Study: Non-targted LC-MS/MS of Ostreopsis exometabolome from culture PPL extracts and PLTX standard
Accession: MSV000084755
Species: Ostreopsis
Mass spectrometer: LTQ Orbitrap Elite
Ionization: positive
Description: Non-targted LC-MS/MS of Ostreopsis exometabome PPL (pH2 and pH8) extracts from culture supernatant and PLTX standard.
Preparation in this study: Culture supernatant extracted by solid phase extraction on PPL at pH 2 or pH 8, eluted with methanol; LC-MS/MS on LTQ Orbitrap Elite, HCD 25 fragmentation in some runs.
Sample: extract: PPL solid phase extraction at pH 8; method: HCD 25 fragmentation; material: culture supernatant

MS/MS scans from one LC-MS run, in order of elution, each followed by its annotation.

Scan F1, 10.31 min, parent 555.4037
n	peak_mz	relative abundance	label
1	417.2989	1000	C26H41O4+ loss of C9H14O
2	193.1582	722	C13H21O+
3	537.3917	664	C35H53O4+ loss of H2O
4	345.2417	644	C22H33O3+
5	363.2516	452	C22H35O4+ loss of C13H20O
6	399.2881	420	C26H39O3+ loss of C9H16O2
7	347.2549	253
8	223.1317	244	C13H19O3+
9	247.1692	221	C16H23O2+
10	333.2782	186	C22H37O2+
11	237.1480	181	C14H21O3+
12	327.2305	156	C22H31O2+
13	346.2763	140
14	209.1521	133
15	538.3921	130
16	535.3734	122
17	553.3127	119
18	536.3752	118
ID: Ion formula C35H55O5+; adduct and structure open.

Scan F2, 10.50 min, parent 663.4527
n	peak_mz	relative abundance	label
1	495.2657	1000	C30H40O4P+ loss of C12H24
2	551.3282	986	C34H48O4P+ loss of C8H16
3	552.3314	354
4	496.2689	314
5	607.3907	309	C38H56O4P+ loss of C4H8
6	608.3941	125
7	439.2027	75	C26H32O4P+
8	553.3348	54
9	497.2721	43
10	663.4529	35	C42H64O4P+ precursor
ID: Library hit: Tris(2,4-di-tert-butylphenyl)phosphate; C42H63O4P; [M+H]+; CC(C)(C)c1ccc(OP(=O)(Oc2ccc(C(C)(C)C)cc2C(C)(C)C)Oc2ccc(C(C)(C)C)cc2C(C)(C)C)c(C(C)(C)C)c1. (Organic phosphoric acids and derivatives)

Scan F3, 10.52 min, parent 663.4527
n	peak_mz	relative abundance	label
1	551.3277	1000	C34H48O4P+ loss of C8H16
2	607.3903	750	C38H56O4P+ loss of C4H8
3	495.2653	504	C30H40O4P+ loss of C12H24
4	608.3936	405
5	552.3309	361
6	496.2686	110
7	609.3962	81
8	553.3337	44
9	439.2028	32	C26H32O4P+
ID: [M+H]+, C42H63O4P, CC(C)(C)c1ccc(OP(=O)(Oc2ccc(C(C)(C)C)cc2C(C)(C)C)Oc2ccc(C(C)(C)C)cc2C(C)(C)C)c(C(C)(C)C)c1, Tris(2,4-di-tert-butylphenyl)phosphate [level 2]. Compound class: Organic phosphoric acids and derivatives.

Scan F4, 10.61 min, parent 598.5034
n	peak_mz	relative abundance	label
1	580.4926	1000	C35H66NO5+ loss of H2O
2	338.2681	243	C20H36NO3+
3	596.9341	124
4	579.2949	71
5	596.3835	70
6	581.4969	60
7	356.2785	31
ID: Best ion formula, uncertain: C35H68NO6+.

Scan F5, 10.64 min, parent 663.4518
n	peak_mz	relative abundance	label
1	551.3278	1000	C34H48O4P+ loss of C8H16
2	607.3904	955	C38H56O4P+ loss of C4H8
3	608.3936	499
4	495.2654	408	C30H40O4P+ loss of C12H24
5	552.3309	289
6	496.2689	65
7	609.3959	58
ID: Putatively Tris(2,4-di-tert-butylphenyl)phosphate (C42H63O4P, [M+H]+): CC(C)(C)c1ccc(OP(=O)(Oc2ccc(C(C)(C)C)cc2C(C)(C)C)Oc2ccc(C(C)(C)C)cc2C(C)(C)C)c(C(C)(C)C)c1. Compound class: Organic acids and derivatives / Organic phosphoric acids and derivatives.

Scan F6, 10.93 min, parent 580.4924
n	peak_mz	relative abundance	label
1	340.2841	1000	C20H38NO3+
2	358.2946	273	C20H40NO4+
3	341.2873	227
4	359.2980	65
5	308.2580	56	C19H34NO2+
6	537.3118	45
7	578.9052	39
8	280.2628	32
ID: Ion formula C35H66NO5+; adduct and structure open. Class: Carboxylic acids and derivatives.
Chance of each structure for C35H65NO5 [M+H]+: 17% COC(=O)CNC(=O)CC(CCCCCCCCCCCC(C)C)OC(=O)CCC=CCCCCCCCC(C)C; 83% not listed
